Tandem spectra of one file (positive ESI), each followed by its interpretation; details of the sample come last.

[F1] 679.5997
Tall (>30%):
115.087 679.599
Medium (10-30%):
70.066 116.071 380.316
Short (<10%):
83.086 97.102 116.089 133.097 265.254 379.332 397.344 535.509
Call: C41H79N2O5+; most likely C41H78N2O5 as [M+H]+. No structure assigned. Likely class: Carboxylic acids and derivatives. RT = 912 s.
Chance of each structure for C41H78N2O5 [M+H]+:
CCCCCCCCC=CCCCCCCCC(=O)OC(CCCCCCCCCCCCCCC)CC(=O)NC(CCCN)C(=O)O (in silico) (0.13)
CCCCCCCCC=CCCCCCCCC(=O)OC(CCCCCCCCC)CCCCCCCC(=O)NC(CCCN)C(=O)O (0.06)
CCCCCCCCC=CCCCCCCCC(=O)OC(CCCCCC)CCCCCCCCCCC(=O)NC(CCCN)C(=O)O (in silico) (0.03)
not listed (0.78)
Annotated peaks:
679.599: C41H79N2O5+ (precursor)
535.509: C35H67O3+
397.344: C23H45N2O3+
380.316: C23H42NO3+
379.332: C23H43N2O2+
265.254: C18H33O+
133.097: C5H13N2O2+
116.071: C5H10NO2+
115.087: C5H11N2O+
97.102: C7H13+
83.086: C6H11+
70.066: C4H8N+

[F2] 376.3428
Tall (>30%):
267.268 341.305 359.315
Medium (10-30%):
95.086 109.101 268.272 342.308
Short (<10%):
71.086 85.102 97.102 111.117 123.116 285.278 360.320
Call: Tentative: MG 18:0 (C21H42O4, [M+NH4]+). Class: monoacylglycerol. RT = 936 s.
Annotated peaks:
359.315: C21H43O4+ (loss of NH3)
341.305: C21H41O3+ (loss of H2O + NH3)
285.278: C18H37O2+ (loss of C3H9NO2)
267.268: C18H35O+
123.116: C9H15+
111.117: C8H15+
109.101: C8H13+
97.102: C7H13+
95.086: C7H11+
85.102: C6H13+
71.086: C5H11+

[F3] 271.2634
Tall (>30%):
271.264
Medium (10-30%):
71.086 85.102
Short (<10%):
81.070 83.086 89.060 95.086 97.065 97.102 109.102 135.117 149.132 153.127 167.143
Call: C17H35O2+; most likely C17H34O2 as [M+H]+. No structure assigned. Likely class: Fatty Acyls. RT = 940 s.
Annotated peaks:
271.264: C17H35O2+ (precursor)
149.132: C11H17+
135.117: C10H15+
109.102: C8H13+
97.102: C7H13+
97.065: C6H9O+
95.086: C7H11+
85.102: C6H13+
83.086: C6H11+
81.070: C6H9+
71.086: C5H11+

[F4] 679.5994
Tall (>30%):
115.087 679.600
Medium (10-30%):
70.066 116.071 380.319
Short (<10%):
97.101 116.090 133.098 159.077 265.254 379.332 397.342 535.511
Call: C41H79N2O5+; most likely C41H78N2O5 as [M+H]+. No structure assigned. Likely class: Carboxylic acids and derivatives. RT = 946 s.
Chance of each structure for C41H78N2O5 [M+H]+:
CCCCCCCCC=CCCCCCCCC(=O)OC(CCCCCCCCCCCCCCC)CC(=O)NC(CCCN)C(=O)O (in silico) (0.13)
CCCCCCCCC=CCCCCCCCC(=O)OC(CCCCCCCCC)CCCCCCCC(=O)NC(CCCN)C(=O)O (0.06)
CCCCCCCCC=CCCCCCCCC(=O)OC(CCCCCC)CCCCCCCCCCC(=O)NC(CCCN)C(=O)O (in silico) (0.03)
not listed (0.78)
Annotated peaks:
679.600: C41H79N2O5+ (precursor)
535.511: C35H67O3+
397.342: C23H45N2O3+
379.332: C23H43N2O2+
265.254: C18H33O+
159.077: C6H11N2O3+
133.098: C5H13N2O2+
116.071: C5H10NO2+
115.087: C5H11N2O+
97.101: C7H13+
70.066: C4H8N+

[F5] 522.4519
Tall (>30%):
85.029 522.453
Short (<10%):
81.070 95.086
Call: Composition C32H60NO4+; not identified further. Likely class: Fatty Acyls. RT = 966 s.
Annotated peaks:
522.453: C32H60NO4+ (precursor)
95.086: C7H11+
85.029: C4H5O2+
81.070: C6H9+

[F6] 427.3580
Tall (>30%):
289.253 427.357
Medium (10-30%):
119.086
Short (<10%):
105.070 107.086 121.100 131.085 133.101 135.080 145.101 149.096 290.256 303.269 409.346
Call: Composition C29H47O2+; not identified further. RT = 974 s.
Annotated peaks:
427.357: C29H47O2+ (precursor)
409.346: C29H45O+ (loss of H2O)
303.269: C21H35O+
289.253: C20H33O+
149.096: C10H13O+
145.101: C11H13+
135.080: C9H11O+
133.101: C10H13+
131.085: C10H11+
121.100: C9H13+
119.086: C9H11+
107.086: C8H11+
105.070: C8H9+

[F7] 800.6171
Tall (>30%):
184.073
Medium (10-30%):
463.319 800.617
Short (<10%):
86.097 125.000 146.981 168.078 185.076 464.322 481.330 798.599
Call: C45H87NO8P+; most likely C45H86NO8P as [M+H]+. No structure assigned. Likely class: Glycerophospholipids. RT = 1018 s.
Annotated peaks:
800.617: C45H87NO8P+ (precursor)
463.319: C24H48O6P+
184.073: C5H15NO4P+
168.078: C5H15NO3P+

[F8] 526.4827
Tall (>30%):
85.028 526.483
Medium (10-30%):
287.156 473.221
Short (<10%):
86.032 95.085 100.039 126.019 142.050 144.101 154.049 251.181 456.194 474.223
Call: Composition C32H64NO4+; not identified further. Likely class: Fatty Acyls. RT = 1027 s.
Annotated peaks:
526.483: C32H64NO4+ (precursor)
144.101: C7H14NO2+
142.050: C6H8NO3+
85.028: C4H5O2+

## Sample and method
Source: Corallistidae (sponge)
Study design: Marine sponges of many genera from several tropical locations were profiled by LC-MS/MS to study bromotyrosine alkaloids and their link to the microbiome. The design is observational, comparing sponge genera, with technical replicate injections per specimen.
Material: frozen sponge tissue
Method: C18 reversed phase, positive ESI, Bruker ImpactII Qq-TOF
Extract: dichloromethane-methanol (1:1)
Setting: Solomon Islands
Data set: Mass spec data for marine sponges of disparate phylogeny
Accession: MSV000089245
